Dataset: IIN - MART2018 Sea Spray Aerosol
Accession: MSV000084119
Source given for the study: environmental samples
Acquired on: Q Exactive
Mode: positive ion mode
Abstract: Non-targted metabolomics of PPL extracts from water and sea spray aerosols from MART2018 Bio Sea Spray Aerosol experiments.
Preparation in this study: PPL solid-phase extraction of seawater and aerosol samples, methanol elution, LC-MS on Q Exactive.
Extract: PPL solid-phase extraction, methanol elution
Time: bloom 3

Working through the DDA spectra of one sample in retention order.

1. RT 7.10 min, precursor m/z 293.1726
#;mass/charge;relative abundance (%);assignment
1;89.059;5;
2;121.028;9;C7H5O2+
3;121.064;12;C8H9O+
4;147.043;21;C9H7O2+
5;147.079;10;C10H11O+
6;161.095;6;C11H13O+
7;165.090;5;C10H13O2+
8;175.074;8;C11H11O2+
9;187.110;12;C13H15O+
10;203.142;5;C14H19O+ (C3H6O3 lost)
11;205.121;16;C13H17O2+ (C4H8O2 lost)
12;209.080;8;C11H13O4+ (C6H12 lost)
13;209.116;9;C12H17O3+ (C5H8O lost)
14;213.126;15;C15H17O+ (C2H8O3 lost)
15;231.136;28;C15H19O2+ (C2H6O2 lost)
16;249.147;12;C15H21O3+ (C2H4O lost)
17;275.162;7;C17H23O3+ (H2O lost)
18;293.173;100;precursor
Interpretation: The ion is C17H25O4+.

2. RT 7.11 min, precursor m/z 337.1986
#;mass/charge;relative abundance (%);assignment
1;95.085;4;C7H11+
2;97.028;32;C5H5O2+
3;107.085;4;C8H11+
4;109.100;4;C8H13+
5;123.080;5;C8H11O+
6;129.054;7;C6H9O3+
7;133.101;4;C10H13+
8;151.074;33;C9H11O2+
9;161.095;5;C11H13O+
10;175.111;6;C12H15O+
11;179.069;5;C10H11O3+
12;189.126;11;C13H17O+
13;191.142;5;C13H19O+
14;207.137;17;C13H19O2+
15;235.131;92;C14H19O3+
16;305.173;10;C18H25O4+ (CH4O lost)
17;319.188;4;C19H27O4+ (H2O lost)
18;337.199;100;precursor
Interpretation: The ion is C19H29O5+.

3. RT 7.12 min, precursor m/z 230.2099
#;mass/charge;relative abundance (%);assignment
1;86.096;100;C5H12N+
2;88.075;6;C4H10NO+
3;88.112;7;C5H14N+
4;90.091;16;C4H12NO+
5;95.085;4;C7H11+
6;102.091;19;C5H12NO+
7;104.106;13;C5H14NO+
8;107.085;4;C8H11+
9;126.127;9;C8H16N+
10;135.116;16;C10H15+ (C3H13NO2 lost)
11;152.142;8;C10H18N+ (C3H10O2 lost)
12;153.126;11;C10H17O+ (C3H11NO lost)
13;156.137;11;C9H18NO+ (C4H10O lost)
14;174.148;36;C9H20NO2+ (C4H8 lost)
15;195.137;10;
16;198.147;52;
17;212.199;4;C13H26NO+ (H2O lost)
18;230.210;45;precursor
Interpretation: The ion is C13H28NO2+.

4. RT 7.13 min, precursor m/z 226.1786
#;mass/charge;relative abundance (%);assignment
1;81.069;7;C6H9+
2;83.085;7;C6H11+
3;93.069;3;C7H9+
4;95.085;6;C7H11+
5;97.100;5;C7H13+
6;107.085;5;C8H11+
7;110.096;4;C7H12N+
8;117.979;2;
9;121.100;5;C9H13+
10;138.090;2;C8H12NO+ (C5H12O lost)
11;161.968;4;
12;163.147;9;C12H19+ (CH5NO2 lost)
13;173.131;2;C13H17+ (2 H2O + NH3 lost)
14;180.173;30;C12H22N+ (CH2O2 lost)
15;181.157;3;C12H21O+ (CH3NO lost)
16;198.184;4;C12H24NO+ (CO lost)
17;208.168;34;C13H22NO+ (H2O lost)
18;226.179;100;precursor
Interpretation: The ion is C13H24NO2+.

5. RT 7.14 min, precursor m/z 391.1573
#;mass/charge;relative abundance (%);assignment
1;81.070;4;
2;85.064;4;
3;95.049;4;C6H7O+
4;95.085;4;C7H11+
5;107.085;4;
6;109.064;3;
7;109.100;5;C8H13+
8;117.054;16;C5H9O3+
9;119.085;3;
10;121.100;3;
11;133.100;4;
12;149.022;43;C8H5O3+
13;149.095;3;
14;151.075;3;
15;159.064;100;C7H11O4+
16;167.033;5;C8H7O4+
17;233.101;5;C10H17O6+
18;275.111;9;C12H19O7+
Interpretation: Formula C17H26O10 ([M+H]+), rings plus double bonds: 5. No structure assigned.

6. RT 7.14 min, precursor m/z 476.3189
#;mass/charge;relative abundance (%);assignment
1;83.085;25;C6H11+
2;87.044;22;C4H7O2+
3;89.059;100;C4H9O2+
4;93.069;14;C7H9+
5;121.064;87;C8H9O+
6;131.069;15;C6H11O3+
7;133.064;11;C9H9O+
8;133.085;73;C6H13O3+
9;147.079;22;C10H11O+
10;165.090;51;C10H13O2+
11;177.111;21;C8H17O4+
12;203.142;12;C14H19O+
13;209.116;19;C12H17O3+
14;247.168;12;C16H23O2+
15;265.178;11;
16;359.204;52;C18H31O7+
17;441.284;12;
18;459.293;32;C24H43O8+ (NH3 lost)
Interpretation: C24H46NO8+; most likely C24H42O8 as [M+NH4]+. No structure assigned.

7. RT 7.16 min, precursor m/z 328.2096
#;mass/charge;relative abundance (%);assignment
1;83.085;3;
2;89.059;1;
3;93.069;1;
4;111.080;3;
5;121.028;8;C7H5O2+
6;121.064;4;C8H9O+
7;129.090;8;C7H13O2+
8;147.043;18;C9H7O2+
9;165.054;3;
10;165.090;5;C10H13O2+
11;205.121;6;
12;209.079;22;
13;227.090;6;C11H15O5+
14;231.136;12;C15H19O2+ (C2H11NO3 lost)
15;249.147;5;C15H21O3+ (C2H9NO2 lost)
16;275.163;2;
17;293.173;100;C17H25O4+ (H2O + NH3 lost)
Interpretation: C17H30NO5+; most likely C17H26O5 as [M+NH4]+. No structure assigned. Class: Organooxygen compounds.

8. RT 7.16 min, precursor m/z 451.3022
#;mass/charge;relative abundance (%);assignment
1;81.070;9;C6H9+
2;83.049;14;C5H7O+
3;93.069;6;C7H9+
4;95.085;11;C7H11+
5;97.064;13;C6H9O+
6;107.085;6;C8H11+
7;109.100;9;C8H13+
8;119.085;7;C9H11+
9;121.100;8;C9H13+
10;125.059;17;C7H9O2+
11;133.100;7;C10H13+
12;135.116;5;C10H15+
13;137.095;16;C9H13O+
14;143.069;100;C7H11O3+
15;159.064;6;C7H11O4+
16;161.131;6;C12H17+
17;291.230;8;C19H31O2+
18;433.294;15;
Interpretation: The ion is C26H43O6+.

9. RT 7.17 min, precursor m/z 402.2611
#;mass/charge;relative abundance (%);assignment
1;81.070;2;
2;85.064;100;C5H9O+
3;89.059;3;
4;121.064;2;
5;123.116;3;
6;133.085;2;
7;174.090;6;C11H12NO+
8;200.105;2;
9;226.121;2;
10;227.126;2;
11;258.147;2;
12;282.183;13;C19H24NO+
13;295.189;2;
14;300.194;17;C19H26NO2+
15;349.236;2;
16;366.241;7;C24H32NO2+ (2 H2O lost)
17;384.251;26;C24H34NO3+ (H2O lost)
18;402.262;6;precursor
Interpretation: C24H36NO4+; most likely C24H35NO4 as [M+H]+. No structure assigned.

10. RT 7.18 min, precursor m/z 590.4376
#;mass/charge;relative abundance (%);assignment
1;81.070;10;C6H9+
2;93.069;8;C7H9+
3;95.085;19;C7H11+
4;107.085;6;C8H11+
5;109.100;7;C8H13+
6;121.100;12;C9H13+
7;123.080;6;C8H11O+
8;147.116;7;C11H15+
9;156.138;7;C9H18NO+
10;182.153;6;C11H20NO+
11;200.163;33;C11H22NO2+
12;230.174;14;C12H24NO3+
13;256.189;6;C14H26NO3+
14;274.200;54;C14H28NO4+
15;536.405;7;C35H54NO3+ (3 H2O lost)
16;554.417;31;C35H56NO4+ (2 H2O lost)
17;572.428;16;C35H58NO5+ (H2O lost)
18;590.439;100;precursor
Interpretation: The ion is C35H60NO6+.

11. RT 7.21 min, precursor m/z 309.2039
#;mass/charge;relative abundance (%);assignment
1;83.049;8;C5H7O+
2;95.085;6;C7H11+
3;101.059;7;C5H9O2+
4;109.064;25;C7H9O+
5;109.100;28;C8H13+
6;111.080;8;C7H11O+
7;151.074;31;C9H11O2+
8;153.090;10;C9H13O2+
9;173.132;6;C13H17+
10;177.090;19;C11H13O2+
11;189.126;17;C13H17O+
12;207.137;29;C13H19O2+
13;215.142;7;C15H19O+ (C3H10O3 lost)
14;233.152;8;C15H21O2+ (C3H8O2 lost)
15;235.131;16;C14H19O3+ (C4H10O lost)
16;273.183;8;C18H25O2+ (2 H2O lost)
17;291.193;22;C18H27O3+ (H2O lost)
18;309.204;100;precursor
Interpretation: Formula only (level 4): ion C18H29O4+; adduct uncertain.

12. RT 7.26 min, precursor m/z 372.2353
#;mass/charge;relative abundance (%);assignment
1;83.085;9;C6H11+
2;89.059;8;C4H9O2+
3;111.080;7;C7H11O+
4;121.064;20;C8H9O+
5;129.090;17;C7H13O2+
6;147.043;25;C9H7O2+
7;155.106;6;C9H15O2+
8;165.053;7;C9H9O3+
9;165.090;6;C10H13O2+
10;209.116;9;C12H17O3+
11;213.126;9;
12;231.136;32;
13;249.147;9;
14;253.105;13;
15;275.162;16;C17H23O3+ (C2H11NO3 lost)
16;293.173;22;C17H25O4+ (C2H9NO2 lost)
17;319.188;6;C19H27O4+ (2 H2O + NH3 lost)
18;337.199;100;C19H29O5+ (H2O + NH3 lost)
Interpretation: C19H34NO6+; most likely C19H30O6 as [M+NH4]+. No structure assigned.

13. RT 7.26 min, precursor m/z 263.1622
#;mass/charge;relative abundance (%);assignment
1;81.069;3;C6H9+
2;105.069;3;C8H9+
3;107.085;3;C8H11+
4;119.085;7;C9H11+
5;133.100;6;C10H13+
6;135.079;5;C9H11O+
7;143.084;3;C11H11+
8;147.079;13;C10H11O+
9;157.100;3;C12H13+
10;159.116;5;C12H15+
11;161.095;11;C11H13O+
12;163.074;3;C10H11O2+
13;185.131;5;C14H17+ (C2H6O3 lost)
14;189.090;8;C12H13O2+ (C4H10O lost)
15;203.142;9;C14H19O+ (C2H4O2 lost)
16;207.100;10;C12H15O3+ (C4H8 lost)
17;245.152;6;C16H21O2+ (H2O lost)
18;263.162;100;precursor
Interpretation: The ion is C16H23O3+.

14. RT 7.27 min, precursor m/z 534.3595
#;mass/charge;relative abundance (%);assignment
1;87.044;18;C4H7O2+
2;89.059;100;C4H9O2+
3;121.064;16;C8H9O+
4;123.116;12;C9H15+
5;131.069;11;C6H11O3+
6;133.064;22;C9H9O+
7;133.085;62;C6H13O3+
8;147.079;26;C10H11O+
9;161.095;15;C11H13O+
10;175.110;17;C12H15O+
11;177.111;18;C8H17O4+
12;243.173;13;C17H23O+
13;287.199;11;C19H27O2+
14;359.205;13;C18H31O7+
15;413.251;20;
16;455.298;13;C25H43O7+ (C2H9NO2 lost)
17;469.313;12;C26H45O7+ (CH7NO2 lost)
18;481.313;17;C27H45O7+ (2 H2O + NH3 lost)
Interpretation: C27H52NO9+; most likely C27H48O9 as [M+NH4]+. No structure assigned.

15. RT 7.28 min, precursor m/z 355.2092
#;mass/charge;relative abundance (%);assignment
1;83.085;10;C6H11+
2;89.059;15;C4H9O2+
3;111.080;10;C7H11O+
4;121.028;8;C7H5O2+
5;121.064;36;C8H9O+
6;129.090;16;C7H13O2+
7;147.043;81;C9H7O2+
8;155.106;8;C9H15O2+
9;165.054;31;C9H9O3+
10;209.080;9;C11H13O4+
11;209.116;8;C12H17O3+
12;231.137;57;
13;249.147;15;C15H21O3+
14;253.105;61;C13H17O5+
15;275.162;25;C17H23O3+ (C2H8O3 lost)
16;293.173;33;C17H25O4+ (C2H6O2 lost)
17;319.189;10;C19H27O4+ (2 H2O lost)
18;337.199;100;C19H29O5+ (H2O lost)
Interpretation: The ion is C19H31O6+. Class: Organooxygen compounds.

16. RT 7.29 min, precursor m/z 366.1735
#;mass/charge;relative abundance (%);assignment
1;93.069;2;
2;95.085;2;
3;100.075;16;
4;101.059;12;C5H9O2+
5;107.085;2;
6;109.100;2;
7;115.075;3;
8;117.054;7;C5H9O3+
9;121.101;2;
10;131.070;3;
11;159.064;100;C7H11O4+
12;173.080;79;C8H13O4+
13;180.137;3;
14;200.127;5;C10H18NO3+
15;249.183;5;
16;275.111;22;C12H19O7+ (C3H9NO2 lost)
17;289.126;37;C13H21O7+ (C2H7NO2 lost)
18;348.253;7;
Interpretation: The ion is C15H28NO9+.

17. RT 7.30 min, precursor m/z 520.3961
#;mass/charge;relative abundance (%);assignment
1;81.070;1;C6H9+
2;93.069;1;C7H9+
3;95.085;2;C7H11+
4;107.085;2;C8H11+
5;110.096;1;C7H12N+
6;114.091;2;C6H12NO+
7;119.085;2;C9H11+
8;126.091;2;C7H12NO+
9;133.100;1;C10H13+
10;147.116;1;C11H15+
11;224.163;12;C13H22NO2+
12;226.179;4;C13H24NO2+
13;254.210;10;C15H28NO2+
14;264.194;2;C16H26NO2+
15;282.205;13;C16H28NO3+
16;484.374;2;C31H50NO3+ (2 H2O lost)
17;502.386;7;C31H52NO4+ (H2O lost)
18;520.396;100;precursor
Interpretation: The ion is C31H54NO5+.

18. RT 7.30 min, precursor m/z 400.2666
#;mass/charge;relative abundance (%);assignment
1;81.070;48;C6H9+
2;89.059;44;
3;93.069;55;C7H9+
4;95.048;49;C6H7O+
5;95.085;70;C7H11+
6;105.069;43;C8H9+
7;107.085;50;C8H11+
8;109.064;64;C7H9O+
9;109.101;70;C8H13+
10;119.085;51;C9H11+
11;121.064;43;C8H9O+
12;121.100;46;C9H13+
13;133.085;42;
14;158.976;65;
15;159.116;42;C12H15+
16;337.199;100;C19H29O5+ (C2H9NO lost)
17;365.231;59;
18;382.237;42;
Interpretation: C21H38NO6+; most likely C21H34O6 as [M+NH4]+. No structure assigned.

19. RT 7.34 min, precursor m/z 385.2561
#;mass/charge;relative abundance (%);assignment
1;81.070;20;C6H9+
2;89.059;100;
3;107.085;21;C8H11+
4;109.100;37;C8H13+
5;121.064;36;C8H9O+
6;123.116;20;C9H15+
7;133.085;100;
8;133.100;20;C10H13+
9;135.080;46;C9H11O+
10;147.080;30;C10H11O+
11;161.095;41;C11H13O+
12;165.090;25;C10H13O2+
13;175.111;22;C12H15O+
14;187.111;23;C13H15O+
15;253.141;35;C14H21O4+
16;267.157;81;C15H23O4+
17;281.173;29;C16H25O4+
18;349.236;51;C21H33O4+ (2 H2O lost)
Interpretation: C21H37O6+; most likely C21H36O6 as [M+H]+. No structure assigned.

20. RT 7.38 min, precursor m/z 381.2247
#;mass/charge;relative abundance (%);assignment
1;89.059;40;
2;121.028;13;C7H5O2+
3;121.064;42;C8H9O+
4;133.085;19;
5;147.043;100;C9H7O2+
6;155.106;27;C9H15O2+
7;165.054;61;C9H9O3+
8;165.090;17;C10H13O2+
9;187.110;12;C13H15O+
10;209.079;12;C11H13O4+
11;213.126;15;
12;231.136;80;C15H19O2+
13;275.162;32;C17H23O3+
14;293.173;37;C17H25O4+ (C4H8O2 lost)
15;297.131;85;C15H21O6+ (C6H12 lost)
16;319.188;20;C19H27O4+ (C2H6O2 lost)
17;337.199;15;C19H29O5+ (C2H4O lost)
18;381.224;59;precursor
Interpretation: The ion is C21H33O6+.

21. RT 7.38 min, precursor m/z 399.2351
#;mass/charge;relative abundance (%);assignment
1;83.085;31;C6H11+
2;89.059;44;C4H9O2+
3;93.069;16;C7H9+
4;111.080;27;C7H11O+
5;121.064;62;C8H9O+
6;129.090;42;C7H13O2+
7;133.085;21;C6H13O3+
8;147.043;100;C9H7O2+
9;155.105;22;C9H15O2+
10;165.054;46;C9H9O3+
11;165.090;35;C10H13O2+
12;231.136;83;
13;275.162;39;
14;293.173;43;C17H25O4+
15;297.131;82;C15H21O6+
16;319.188;22;C19H27O4+ (C2H8O3 lost)
17;337.199;19;C19H29O5+ (C2H6O2 lost)
18;381.225;98;C21H33O6+ (H2O lost)
Interpretation: The ion is C21H35O7+.

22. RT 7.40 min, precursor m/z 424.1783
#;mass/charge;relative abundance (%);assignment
1;87.043;2;
2;99.043;1;
3;115.038;25;C5H7O3+
4;117.054;6;C5H9O3+
5;159.064;74;C7H11O4+
6;231.085;100;C10H15O6+
7;275.111;9;C12H19O7+
8;347.132;27;C15H23O9+ (C2H7NO2 lost)
Interpretation: C17H30NO11+; most likely C17H26O11 as [M+NH4]+. No structure assigned.

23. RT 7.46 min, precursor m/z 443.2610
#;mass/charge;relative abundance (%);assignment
1;83.085;27;C6H11+
2;89.059;62;C4H9O2+
3;93.069;15;C7H9+
4;111.080;20;C7H11O+
5;121.064;67;C8H9O+
6;129.090;30;C7H13O2+
7;133.085;36;C6H13O3+
8;147.043;100;C9H7O2+
9;155.106;24;C9H15O2+
10;165.053;39;C9H9O3+
11;165.090;19;C10H13O2+
12;231.136;79;C15H19O2+
13;275.162;42;
14;293.173;19;C17H25O4+
15;319.188;15;
16;341.157;48;C17H25O7+
17;363.214;17;C21H31O5+ (C2H8O3 lost)
18;425.251;67;C23H37O7+ (H2O lost)
Interpretation: The ion is C23H39O8+.

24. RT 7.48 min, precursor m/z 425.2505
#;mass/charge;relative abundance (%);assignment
1;89.059;45;C4H9O2+
2;93.069;9;C7H9+
3;121.027;13;C7H5O2+
4;121.064;31;C8H9O+
5;133.085;22;C6H13O3+
6;147.043;100;C9H7O2+
7;155.106;16;C9H15O2+
8;165.054;53;C9H9O3+
9;209.079;12;C11H13O4+
10;231.136;65;C15H19O2+
11;253.105;12;C13H17O5+
12;275.162;30;C17H23O3+
13;293.172;11;C17H25O4+
14;319.188;10;C19H27O4+
15;337.199;9;C19H29O5+ (C4H8O2 lost)
16;341.157;62;C17H25O7+ (C6H12 lost)
17;363.214;15;C21H31O5+ (C2H6O2 lost)
18;425.251;41;precursor
Interpretation: The ion is C23H37O7+.

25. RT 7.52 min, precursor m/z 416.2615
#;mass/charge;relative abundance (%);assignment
1;83.085;19;C6H11+
2;89.059;20;C4H9O2+
3;93.069;6;C7H9+
4;111.080;15;C7H11O+
5;121.064;39;C8H9O+
6;129.090;16;C7H13O2+
7;133.085;11;C6H13O3+
8;147.043;19;C9H7O2+
9;155.106;22;C9H15O2+
10;165.090;39;C10H13O2+
11;213.126;5;C15H17O+
12;231.136;34;
13;275.162;15;
14;293.173;20;
15;319.188;13;C19H27O4+ (C2H11NO3 lost)
16;337.199;11;C19H29O5+ (C2H9NO2 lost)
17;363.214;5;C21H31O5+ (2 H2O + NH3 lost)
18;381.225;100;C21H33O6+ (H2O + NH3 lost)
Interpretation: C21H38NO7+; most likely C21H34O7 as [M+NH4]+. No structure assigned.

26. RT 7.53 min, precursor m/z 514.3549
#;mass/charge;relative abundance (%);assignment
1;103.075;11;C5H11O2+
2;115.075;2;
3;117.090;14;C6H13O2+
4;131.069;100;C6H11O3+
5;175.132;6;C9H19O3+
6;189.111;5;C9H17O4+
7;233.173;2;
8;247.152;2;
9;305.194;1;
10;497.329;2;
Interpretation: C24H52NO10+; most likely C24H48O10 as [M+NH4]+. No structure assigned. Class: Organooxygen compounds.
Possible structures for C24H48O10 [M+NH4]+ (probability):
  CC(O)COC(C)COC(C)COC(C)COC(C)COC(C)COC(C)COC(C)C(=O)O (in silico) 0.13
  CC(O)COC(C)COC(C)COC(C)COC(C)COC(C)COC(C)COCCC(=O)O 0.10
  CC(O)COC(C)COC(C)COC(C)C(=O)OC(C)COC(C)COC(C)COC(C)CO 0.04
  not listed 0.73

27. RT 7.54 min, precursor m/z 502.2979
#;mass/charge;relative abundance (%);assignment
1;89.059;58;C4H9O2+
2;109.064;11;C7H9O+
3;113.059;10;C6H9O2+
4;117.090;8;C6H13O2+
5;121.064;9;C8H9O+
6;131.069;8;C6H11O3+
7;133.085;41;C6H13O3+
8;135.079;20;C9H11O+
9;153.090;23;C9H13O2+
10;161.095;40;C11H13O+
11;200.082;10;C13H12O2+•
12;205.121;18;C13H17O2+
13;223.131;24;C13H19O3+
14;229.121;13;C15H17O2+
15;267.157;17;C15H23O4+
16;291.157;8;
17;355.209;100;C19H31O6+
18;467.260;25;C25H39O8+ (H2O + NH3 lost)
Interpretation: C25H44NO9+; most likely C25H40O9 as [M+NH4]+. No structure assigned.

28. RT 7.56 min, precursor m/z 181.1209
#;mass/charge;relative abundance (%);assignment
1;79.054;1;
2;81.069;2;C6H9+
3;93.069;3;C7H9+ (C4H8O2 lost)
4;95.085;5;C7H11+ (C4H6O2 lost)
5;107.085;9;C8H11+ (C3H6O2 lost)
6;109.100;1;C8H13+ (C3H4O2 lost)
7;119.085;1;C9H11+ (C2H6O2 lost)
8;121.064;1;
9;121.100;6;C9H13+ (C2H4O2 lost)
10;123.079;2;C8H11O+ (C3H6O lost)
11;125.059;3;C7H9O2+ (C4H8 lost)
12;135.116;19;C10H15+ (CH2O2 lost)
13;137.131;1;C10H17+ (CO2 lost)
14;139.074;3;C8H11O2+ (C3H6 lost)
15;145.100;5;C11H13+ (2 H2O lost)
16;153.126;1;C10H17O+ (CO lost)
17;163.110;17;C11H15O+ (H2O lost)
18;181.121;100;precursor
Interpretation: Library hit: Dihydroactinidiolide; C11H16O2; [M+H]+; C1(C)(C)CCCC2(C)OC(=O)C=C12.

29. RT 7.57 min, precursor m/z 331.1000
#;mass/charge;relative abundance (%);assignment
1;81.033;12;C5H5O+
2;85.064;2;
3;95.049;2;
4;95.085;2;
5;97.028;6;C5H5O2+
6;99.044;2;
7;107.085;2;
8;109.028;83;C6H5O2+
9;109.064;1;
10;109.100;2;
11;119.085;2;
12;121.100;1;
13;127.038;100;C6H7O3+
14;133.100;1;
15;139.038;5;C7H7O3+
16;145.100;1;
17;169.048;31;C8H9O4+
18;313.177;1;
Interpretation: The ion is C14H19O9+.
Possible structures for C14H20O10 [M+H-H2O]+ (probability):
  CC(=O)OCC1OC(O)C(OC(C)=O)C(OC(C)=O)C1OC(C)=O 0.18
  not listed 0.82
